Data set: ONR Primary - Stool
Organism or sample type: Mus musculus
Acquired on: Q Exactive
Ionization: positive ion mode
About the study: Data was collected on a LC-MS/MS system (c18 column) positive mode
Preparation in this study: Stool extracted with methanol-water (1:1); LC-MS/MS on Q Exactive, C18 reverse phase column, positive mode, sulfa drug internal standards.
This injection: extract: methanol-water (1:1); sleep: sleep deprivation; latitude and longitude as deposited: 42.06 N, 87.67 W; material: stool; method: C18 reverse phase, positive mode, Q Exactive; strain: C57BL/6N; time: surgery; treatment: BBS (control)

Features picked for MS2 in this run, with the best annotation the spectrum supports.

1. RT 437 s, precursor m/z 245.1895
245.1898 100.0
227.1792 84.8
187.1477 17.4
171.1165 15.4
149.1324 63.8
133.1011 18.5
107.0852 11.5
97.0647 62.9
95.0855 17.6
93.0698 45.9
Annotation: Ion formula C17H25O+; adduct and structure open. (p = 1.00).
Peaks:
  245.1898 precursor
  227.1792 C17H23+ (loss of H2O)
  187.1477 C14H19+ (loss of C3H6O)
  171.1165 C13H15+ (loss of C4H10O)
  149.1324 C11H17+ (loss of C6H8O)
  133.1011 C10H13+
  107.0852 C8H11+
  97.0647 C6H9O+
  95.0855 C7H11+
  93.0698 C7H9+

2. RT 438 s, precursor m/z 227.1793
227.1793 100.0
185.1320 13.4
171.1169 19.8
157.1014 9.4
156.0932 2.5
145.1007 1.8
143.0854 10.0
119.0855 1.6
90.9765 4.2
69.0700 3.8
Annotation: Ion formula C17H23+; adduct and structure open. (p = 1.00).
Peaks:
  227.1793 precursor
  185.1320 C14H17+ (loss of C3H6)
  171.1169 C13H15+ (loss of C4H8)
  157.1014 C12H13+ (loss of C5H10)
  156.0932 C12H12+•
  145.1007 C11H13+ (loss of C6H10)
  143.0854 C11H11+ (loss of C6H12)
  119.0855 C9H11+
  69.0700 C5H9+

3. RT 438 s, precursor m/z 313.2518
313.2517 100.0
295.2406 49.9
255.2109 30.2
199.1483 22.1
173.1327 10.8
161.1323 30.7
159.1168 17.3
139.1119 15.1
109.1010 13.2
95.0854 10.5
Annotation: Ion formula C22H33O+; adduct and structure open. (p = 0.98).
Ranked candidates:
  CC(C=O)C1CCC2C3=CC=C4CCCCC4(C)C3CCC21C as [M+H]+ 0.11
  CC(C=O)C1CCC2C3CC=C4CC(O)CCC4(C)C3CCC12C as [M+H-H2O]+ 0.08
  CC(=O)C1CCC2C3=CC=C4CC(C)CCC4(C)C3CCC12C as [M+H]+ 0.04
  CC(=O)C1C(C)CC2C3CCC4CC=CCC4(C)C3=CCC21C as [M+H]+ 0.04
  something else 0.73
Peaks:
  313.2517 precursor
  295.2406 C22H31+ (loss of H2O)
  255.2109 C19H27+ (loss of C3H6O)
  199.1483 C15H19+
  173.1327 C13H17+
  161.1323 C12H17+
  159.1168 C12H15+
  139.1119 C9H15O+
  109.1010 C8H13+
  95.0854 C7H11+

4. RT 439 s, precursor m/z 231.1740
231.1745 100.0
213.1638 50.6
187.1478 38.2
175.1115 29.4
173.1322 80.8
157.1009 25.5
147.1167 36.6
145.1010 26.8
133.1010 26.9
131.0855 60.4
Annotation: Ion formula C16H23O+; adduct and structure open. (p = 1.00).
Peaks:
  231.1745 precursor
  213.1638 C16H21+ (loss of H2O)
  187.1478 C14H19+ (loss of C2H4O)
  175.1115 C12H15O+ (loss of C4H8)
  173.1322 C13H17+ (loss of C3H6O)
  157.1009 C12H13+ (loss of C4H10O)
  147.1167 C11H15+ (loss of C5H8O)
  145.1010 C11H13+ (loss of C5H10O)
  133.1010 C10H13+ (loss of C6H10O)
  131.0855 C10H11+

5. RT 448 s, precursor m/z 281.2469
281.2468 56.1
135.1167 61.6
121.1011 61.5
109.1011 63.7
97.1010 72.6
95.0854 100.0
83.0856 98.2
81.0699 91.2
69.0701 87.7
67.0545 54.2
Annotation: Ion formula C18H33O2+; adduct and structure open. (p = 1.00).
Peaks:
  281.2468 precursor
  135.1167 C10H15+
  121.1011 C9H13+
  109.1011 C8H13+
  97.1010 C7H13+
  95.0854 C7H11+
  83.0856 C6H11+
  81.0699 C6H9+
  69.0701 C5H9+
  67.0545 C5H7+

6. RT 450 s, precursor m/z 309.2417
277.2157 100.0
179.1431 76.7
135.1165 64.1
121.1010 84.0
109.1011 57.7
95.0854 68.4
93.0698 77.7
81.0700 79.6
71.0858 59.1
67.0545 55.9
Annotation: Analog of FA 18:3;O; mass difference +14.0157, +CH2. Formula C19H32O3, [M+H]+. Suggests one more CH2 (methylated form or homolog). The scaffold is a hypothesis.
Peaks:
  277.2157 C18H29O2+ (loss of CH4O)
  179.1431 C12H19O+
  135.1165 C10H15+
  121.1010 C9H13+
  109.1011 C8H13+
  95.0854 C7H11+
  93.0698 C7H9+
  81.0700 C6H9+
  71.0858 C5H11+
  67.0545 C5H7+

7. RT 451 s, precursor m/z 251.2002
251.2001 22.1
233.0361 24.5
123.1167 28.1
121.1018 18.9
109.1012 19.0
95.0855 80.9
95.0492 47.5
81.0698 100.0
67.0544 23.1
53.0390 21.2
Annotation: Ion formula C16H27O2+; adduct and structure open. (p = 1.00).
Peaks:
  251.2001 precursor
  123.1167 C9H15+
  121.1018 C9H13+
  109.1012 C8H13+
  95.0855 C7H11+
  95.0492 C6H7O+
  81.0698 C6H9+
  67.0544 C5H7+
  53.0390 C4H5+

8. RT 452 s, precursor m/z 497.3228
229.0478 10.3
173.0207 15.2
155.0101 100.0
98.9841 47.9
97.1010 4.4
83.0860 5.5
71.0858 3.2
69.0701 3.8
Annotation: Lipid LPG O-18:1 (C24H49O8P, [M+H]+); chains and positions are not fixed. (p = 0.95).
Peaks:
  229.0478 C6H14O7P+
  173.0207 C3H10O6P+
  155.0101 C3H8O5P+
  98.9841 H4O4P+
  97.1010 C7H13+
  83.0860 C6H11+

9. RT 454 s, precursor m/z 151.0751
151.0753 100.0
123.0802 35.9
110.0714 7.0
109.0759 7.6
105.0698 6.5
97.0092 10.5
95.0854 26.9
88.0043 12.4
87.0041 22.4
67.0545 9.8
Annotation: Ion formula C9H11O2+; adduct and structure open. (p = 0.99).
Peaks:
  151.0753 precursor
  123.0802 C8H11O+ (loss of CO)
  105.0698 C8H9+ (loss of CH2O2)
  95.0854 C7H11+ (loss of C2O2)
  67.0545 C5H7+ (loss of C4H4O2)

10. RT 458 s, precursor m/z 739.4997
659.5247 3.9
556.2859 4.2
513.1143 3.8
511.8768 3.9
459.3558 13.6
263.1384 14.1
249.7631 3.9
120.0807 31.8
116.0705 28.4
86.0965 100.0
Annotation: Likely formula C42H66N4O7 ([M+H]+, ion C42H67N4O7+). (p = 0.91).
Ranked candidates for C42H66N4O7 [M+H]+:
  CCCCCC=CCC=CCCCCCCCC(=O)NC(C(=O)NC(C(=O)NC(Cc1ccccc1)C(=O)N1CCCC1C(=O)O)C(C)CC)C(C)O (in silico) 0.18
  something else 0.82
Peaks:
  263.1384 C14H19N2O3+
  120.0807 C8H10N+
  116.0705 C5H10NO2+
  86.0965 C5H12N+

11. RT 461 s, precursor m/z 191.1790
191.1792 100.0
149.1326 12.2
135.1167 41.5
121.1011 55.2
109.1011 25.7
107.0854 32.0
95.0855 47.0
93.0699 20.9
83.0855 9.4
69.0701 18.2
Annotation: Ion formula C14H23+; adduct and structure open. (p = 1.00).
Peaks:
  191.1792 precursor
  149.1326 C11H17+ (loss of C3H6)
  135.1167 C10H15+ (loss of C4H8)
  121.1011 C9H13+ (loss of C5H10)
  109.1011 C8H13+ (loss of C6H10)
  107.0854 C8H11+ (loss of C6H12)
  95.0855 C7H11+ (loss of C7H12)
  93.0699 C7H9+ (loss of C7H14)
  83.0855 C6H11+
  69.0701 C5H9+

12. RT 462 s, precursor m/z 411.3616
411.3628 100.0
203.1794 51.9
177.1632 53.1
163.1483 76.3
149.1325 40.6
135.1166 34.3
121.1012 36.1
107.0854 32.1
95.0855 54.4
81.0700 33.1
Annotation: Ion formula C29H47O+; adduct and structure open. Class: Prenol lipids. (p = 1.00).
Peaks:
  411.3628 precursor
  203.1794 C15H23+
  177.1632 C13H21+
  163.1483 C12H19+
  149.1325 C11H17+
  135.1166 C10H15+
  121.1012 C9H13+
  107.0854 C8H11+
  95.0855 C7H11+
  81.0700 C6H9+

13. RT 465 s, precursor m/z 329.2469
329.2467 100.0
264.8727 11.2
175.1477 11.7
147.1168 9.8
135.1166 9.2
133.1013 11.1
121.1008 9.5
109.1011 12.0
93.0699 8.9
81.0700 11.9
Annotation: Ion formula C22H33O2+; adduct and structure open. (p = 1.00).
Peaks:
  329.2467 precursor
  175.1477 C13H19+
  147.1168 C11H15+
  135.1166 C10H15+
  133.1013 C10H13+
  121.1008 C9H13+
  109.1011 C8H13+
  93.0699 C7H9+
  81.0700 C6H9+

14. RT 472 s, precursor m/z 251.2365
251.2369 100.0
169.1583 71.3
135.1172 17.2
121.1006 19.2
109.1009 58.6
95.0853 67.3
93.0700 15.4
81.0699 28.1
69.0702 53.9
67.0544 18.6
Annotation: Ion formula C17H31O+; adduct and structure open. Class: Organooxygen compounds. (p = 1.00).
Peaks:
  251.2369 precursor
  169.1583 C11H21O+ (loss of C6H10)
  135.1172 C10H15+
  121.1006 C9H13+
  109.1009 C8H13+
  95.0853 C7H11+
  93.0700 C7H9+
  81.0699 C6H9+
  69.0702 C5H9+
  67.0544 C5H7+

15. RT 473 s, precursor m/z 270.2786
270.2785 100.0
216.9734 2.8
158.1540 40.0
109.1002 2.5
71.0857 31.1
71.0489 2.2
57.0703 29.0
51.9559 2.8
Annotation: Likely formula C17H35NO ([M+H]+, ion C17H36NO+). (p = 0.97).
Ranked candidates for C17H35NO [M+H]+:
  N,N-bis(2-ethylhexyl)formamide, CCCCC(CC)CN(C=O)CC(CC)CCCC 0.28
  N,N-dioctylformamide, CCCCCCCCN(C=O)CCCCCCCC 0.06
  N-octylnonanamide, CCCCCCCCNC(=O)CCCCCCCC 0.04
  something else 0.62
Peaks:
  270.2785 precursor
  158.1540 C9H20NO+
  109.1002 C8H13+
  71.0857 C5H11+
  71.0489 C4H7O+
  57.0703 C4H9+

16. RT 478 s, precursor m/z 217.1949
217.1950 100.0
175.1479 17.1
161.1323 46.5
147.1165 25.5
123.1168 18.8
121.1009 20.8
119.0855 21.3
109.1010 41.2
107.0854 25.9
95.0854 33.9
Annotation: Ion formula C16H25+; adduct and structure open. (p = 1.00).
Peaks:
  217.1950 precursor
  175.1479 C13H19+ (loss of C3H6)
  161.1323 C12H17+ (loss of C4H8)
  147.1165 C11H15+ (loss of C5H10)
  123.1168 C9H15+ (loss of C7H10)
  121.1009 C9H13+ (loss of C7H12)
  119.0855 C9H11+ (loss of C7H14)
  109.1010 C8H13+
  107.0854 C8H11+
  95.0854 C7H11+

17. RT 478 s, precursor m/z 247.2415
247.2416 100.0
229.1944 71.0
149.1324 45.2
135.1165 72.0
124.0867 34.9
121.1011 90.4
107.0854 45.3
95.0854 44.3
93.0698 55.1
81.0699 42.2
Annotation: Ion formula C18H31+; adduct and structure open. (p = 1.00).
Peaks:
  247.2416 precursor
  149.1324 C11H17+ (loss of C7H14)
  135.1165 C10H15+
  121.1011 C9H13+
  107.0854 C8H11+
  95.0854 C7H11+
  93.0698 C7H9+
  81.0699 C6H9+

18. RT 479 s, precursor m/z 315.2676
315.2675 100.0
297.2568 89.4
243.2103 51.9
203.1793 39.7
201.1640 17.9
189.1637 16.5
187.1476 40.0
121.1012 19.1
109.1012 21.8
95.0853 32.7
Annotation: Ion formula C22H35O+; adduct and structure open. (p = 1.00).
Peaks:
  315.2675 precursor
  297.2568 C22H33+ (loss of H2O)
  243.2103 C18H27+ (loss of C4H8O)
  203.1793 C15H23+
  201.1640 C15H21+
  189.1637 C14H21+
  187.1476 C14H19+
  121.1012 C9H13+
  109.1012 C8H13+
  95.0853 C7H11+

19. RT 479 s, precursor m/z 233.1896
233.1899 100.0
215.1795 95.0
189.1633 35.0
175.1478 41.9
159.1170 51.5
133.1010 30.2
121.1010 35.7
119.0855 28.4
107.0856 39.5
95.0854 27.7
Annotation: Ion formula C16H25O+; adduct and structure open. (p = 1.00).
Peaks:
  233.1899 precursor
  215.1795 C16H23+ (loss of H2O)
  189.1633 C14H21+ (loss of C2H4O)
  175.1478 C13H19+ (loss of C3H6O)
  159.1170 C12H15+ (loss of C4H10O)
  133.1010 C10H13+
  121.1010 C9H13+
  119.0855 C9H11+
  107.0856 C8H11+
  95.0854 C7H11+

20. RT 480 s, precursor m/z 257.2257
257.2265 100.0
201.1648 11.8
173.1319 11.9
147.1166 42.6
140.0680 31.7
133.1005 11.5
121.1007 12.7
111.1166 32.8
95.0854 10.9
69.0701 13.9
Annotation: Ion formula C19H29+; adduct and structure open. (p = 1.00).
Peaks:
  257.2265 precursor
  173.1319 C13H17+ (loss of C6H12)
  147.1166 C11H15+
  133.1005 C10H13+
  121.1007 C9H13+
  111.1166 C8H15+
  95.0854 C7H11+
  69.0701 C5H9+
